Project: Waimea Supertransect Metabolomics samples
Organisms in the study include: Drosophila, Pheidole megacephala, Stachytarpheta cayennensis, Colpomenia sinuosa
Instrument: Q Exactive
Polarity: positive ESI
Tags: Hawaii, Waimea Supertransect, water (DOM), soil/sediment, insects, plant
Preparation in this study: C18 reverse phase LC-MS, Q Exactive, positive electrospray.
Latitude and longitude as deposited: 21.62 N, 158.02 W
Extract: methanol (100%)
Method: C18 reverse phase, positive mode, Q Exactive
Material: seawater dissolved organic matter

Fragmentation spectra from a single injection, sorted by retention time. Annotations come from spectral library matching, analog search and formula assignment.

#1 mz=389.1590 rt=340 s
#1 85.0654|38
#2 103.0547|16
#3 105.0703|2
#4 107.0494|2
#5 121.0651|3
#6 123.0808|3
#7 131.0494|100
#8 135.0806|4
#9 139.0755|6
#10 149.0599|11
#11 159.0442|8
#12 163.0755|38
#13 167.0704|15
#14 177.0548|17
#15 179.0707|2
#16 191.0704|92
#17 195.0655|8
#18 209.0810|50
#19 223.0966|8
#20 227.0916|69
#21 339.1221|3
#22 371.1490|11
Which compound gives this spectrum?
Likely formula C21H24O7 ([M+H]+, ion C21H25O7+). Another ion of the same compound would help confirm this. Confidence 0.75.

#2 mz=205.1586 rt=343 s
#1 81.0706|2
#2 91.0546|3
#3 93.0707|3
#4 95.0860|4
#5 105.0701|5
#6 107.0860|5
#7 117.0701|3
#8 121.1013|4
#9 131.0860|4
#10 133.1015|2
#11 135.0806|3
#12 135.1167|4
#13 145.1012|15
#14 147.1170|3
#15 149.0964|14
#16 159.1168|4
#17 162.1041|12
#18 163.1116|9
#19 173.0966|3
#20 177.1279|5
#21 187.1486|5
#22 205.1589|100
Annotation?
Peaks explained: 163.1116 C11H15O+, 149.0964 C10H13O+, 145.1012 C11H13+. Ion formula C14H21O+; adduct and structure open. Confidence 0.99.

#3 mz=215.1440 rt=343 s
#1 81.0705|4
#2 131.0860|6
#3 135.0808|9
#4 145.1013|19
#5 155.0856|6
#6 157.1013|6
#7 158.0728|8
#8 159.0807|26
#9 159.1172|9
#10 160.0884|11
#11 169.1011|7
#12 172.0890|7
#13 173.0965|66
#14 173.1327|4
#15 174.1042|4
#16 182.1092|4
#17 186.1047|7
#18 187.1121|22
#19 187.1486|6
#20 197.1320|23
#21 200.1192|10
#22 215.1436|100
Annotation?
Fragment formulas: 187.1121 C13H15O+, 173.0965 C12H13O+, 159.0807 C11H11O+, 145.1013 C11H13+. Ion formula C15H19O+; adduct and structure open. Confidence 1.00.

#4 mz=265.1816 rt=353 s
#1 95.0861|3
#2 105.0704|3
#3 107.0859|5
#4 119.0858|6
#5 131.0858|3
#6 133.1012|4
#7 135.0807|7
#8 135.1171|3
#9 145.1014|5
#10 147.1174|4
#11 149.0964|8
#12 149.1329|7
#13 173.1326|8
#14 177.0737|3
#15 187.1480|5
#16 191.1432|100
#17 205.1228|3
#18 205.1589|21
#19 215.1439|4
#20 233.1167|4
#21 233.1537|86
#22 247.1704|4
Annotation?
Main product ions: 233.1537 C15H21O2+, 205.1589 C14H21O+, 191.1432 C13H19O+. Likely formula C16H24O3 ([M+H]+, ion C16H25O3+). Confidence 0.81.

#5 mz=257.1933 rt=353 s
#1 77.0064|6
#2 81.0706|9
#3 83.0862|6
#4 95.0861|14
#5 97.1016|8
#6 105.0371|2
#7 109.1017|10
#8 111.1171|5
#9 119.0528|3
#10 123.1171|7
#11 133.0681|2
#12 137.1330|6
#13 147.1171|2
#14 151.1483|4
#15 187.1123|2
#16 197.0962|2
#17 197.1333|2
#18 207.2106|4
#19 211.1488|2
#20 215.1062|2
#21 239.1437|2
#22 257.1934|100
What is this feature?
Assigned ions: 109.1017 C8H13+, 95.0861 C7H11+, 81.0706 C6H9+. Ion formula C15H29OS+; adduct and structure open. Confidence 0.95.

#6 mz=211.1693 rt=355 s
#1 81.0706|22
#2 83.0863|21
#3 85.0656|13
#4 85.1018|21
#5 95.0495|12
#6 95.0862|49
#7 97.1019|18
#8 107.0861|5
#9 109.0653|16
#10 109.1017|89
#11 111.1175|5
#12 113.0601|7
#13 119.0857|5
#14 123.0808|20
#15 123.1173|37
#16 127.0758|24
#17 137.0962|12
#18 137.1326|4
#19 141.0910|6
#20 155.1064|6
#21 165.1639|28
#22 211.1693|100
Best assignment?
Main product ions: 123.1173 C9H15+, 109.1017 C8H13+, 95.0862 C7H11+. Likely formula C13H22O2 ([M+H]+, ion C13H23O2+). Confidence 0.99.

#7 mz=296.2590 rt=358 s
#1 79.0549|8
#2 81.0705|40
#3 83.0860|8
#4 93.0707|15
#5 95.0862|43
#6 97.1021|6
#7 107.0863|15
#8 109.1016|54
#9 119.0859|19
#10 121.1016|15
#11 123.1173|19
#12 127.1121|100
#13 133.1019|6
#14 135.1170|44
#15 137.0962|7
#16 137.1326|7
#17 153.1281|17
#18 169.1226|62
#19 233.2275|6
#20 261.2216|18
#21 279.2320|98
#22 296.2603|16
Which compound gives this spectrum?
Main product ions: 279.2320 C18H31O2+, 169.1226 C10H17O2+, 135.1170 C10H15+, 127.1121 C8H15O+, 109.1016 C8H13+, 95.0862 C7H11+. Ion formula C18H34NO2+; adduct and structure open. Confidence 0.98.

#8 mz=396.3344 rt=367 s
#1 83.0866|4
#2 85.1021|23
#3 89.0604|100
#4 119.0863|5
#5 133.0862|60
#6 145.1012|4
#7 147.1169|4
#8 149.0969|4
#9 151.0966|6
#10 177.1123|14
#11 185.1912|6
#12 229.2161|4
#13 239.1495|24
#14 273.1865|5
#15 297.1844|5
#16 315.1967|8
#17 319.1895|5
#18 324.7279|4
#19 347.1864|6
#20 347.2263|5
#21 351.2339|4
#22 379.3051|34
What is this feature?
Peaks explained: 379.3051 C20H43O6+, 239.1495 C10H23O6+, 177.1123 C8H17O4+, 133.0862 C6H13O3+, 89.0604 C4H9O2+, 85.1021 C6H13+. Likely formula C20H42O6 ([M+NH4]+, ion C20H46NO6+). Class: Organooxygen compounds. Confidence 0.94.
Chance of each structure for C20H42O6 [M+NH4]+: 2-[2-[2-[2-(2-decoxyethoxy)ethoxy]ethoxy]ethoxy]ethanol, CCCCCCCCCCOCCOCCOCCOCCOCCO (0.52); CCCCC(C)CCCCOCCOCCOCCOCCOCCO (0.06); CCCCCCC(C)CCOCCOCCOCCOCCOCCO (0.05); CC(C)CCCCCCCOCCOCCOCCOCCOCCO (0.04); CCCCCC(C)CCCOCCOCCOCCOCCOCCO (0.04); not listed (0.29)

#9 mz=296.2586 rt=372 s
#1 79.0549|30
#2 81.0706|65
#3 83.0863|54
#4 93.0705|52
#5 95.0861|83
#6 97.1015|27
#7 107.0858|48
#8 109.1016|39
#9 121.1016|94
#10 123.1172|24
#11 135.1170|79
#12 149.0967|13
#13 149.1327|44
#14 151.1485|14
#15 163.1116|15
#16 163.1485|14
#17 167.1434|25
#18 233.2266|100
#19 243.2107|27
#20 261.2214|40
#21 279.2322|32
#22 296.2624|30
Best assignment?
Main product ions: 233.2266 C17H29+, 135.1170 C10H15+, 121.1016 C9H13+, 95.0861 C7H11+, 83.0863 C6H11+, 81.0706 C6H9+. Ion formula C18H34NO2+; adduct and structure open. Confidence 0.98.

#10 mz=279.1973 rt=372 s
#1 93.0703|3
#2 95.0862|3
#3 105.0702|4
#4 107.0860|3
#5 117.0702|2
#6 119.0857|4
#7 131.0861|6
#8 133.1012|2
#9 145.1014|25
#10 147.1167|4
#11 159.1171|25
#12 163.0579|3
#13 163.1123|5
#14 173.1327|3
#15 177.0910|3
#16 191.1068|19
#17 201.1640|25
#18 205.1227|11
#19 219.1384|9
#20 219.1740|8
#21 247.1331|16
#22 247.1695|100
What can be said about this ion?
Fragments: 247.1695 C16H23O2+, 201.1640 C15H21+. Ion formula C17H27O3+; adduct and structure open. Confidence 1.00.

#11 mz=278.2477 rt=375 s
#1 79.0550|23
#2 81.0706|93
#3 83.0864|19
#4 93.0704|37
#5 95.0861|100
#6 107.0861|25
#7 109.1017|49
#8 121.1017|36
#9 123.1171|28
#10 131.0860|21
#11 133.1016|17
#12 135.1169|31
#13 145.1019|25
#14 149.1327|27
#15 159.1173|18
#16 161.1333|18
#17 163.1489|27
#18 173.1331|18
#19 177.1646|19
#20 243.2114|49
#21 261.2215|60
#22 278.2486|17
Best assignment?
Fragments: 261.2215 C18H29O+, 243.2114 C18H27+, 109.1017 C8H13+, 95.0861 C7H11+, 93.0704 C7H9+, 81.0706 C6H9+. Ion formula C18H32NO+; adduct and structure open. Confidence 0.96.

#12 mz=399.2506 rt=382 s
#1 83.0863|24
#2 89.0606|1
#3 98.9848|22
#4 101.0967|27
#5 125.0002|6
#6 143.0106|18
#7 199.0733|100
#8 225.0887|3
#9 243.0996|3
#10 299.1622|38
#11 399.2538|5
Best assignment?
Tri(butoxyethyl)phosphate, C18H39O7P, [M+H]+, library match (level 2). SMILES CCCCOCCOP(=O)(OCCOCCCC)OCCOCCCC. Class: Organic acids and derivatives > Organic phosphoric acids and derivatives.
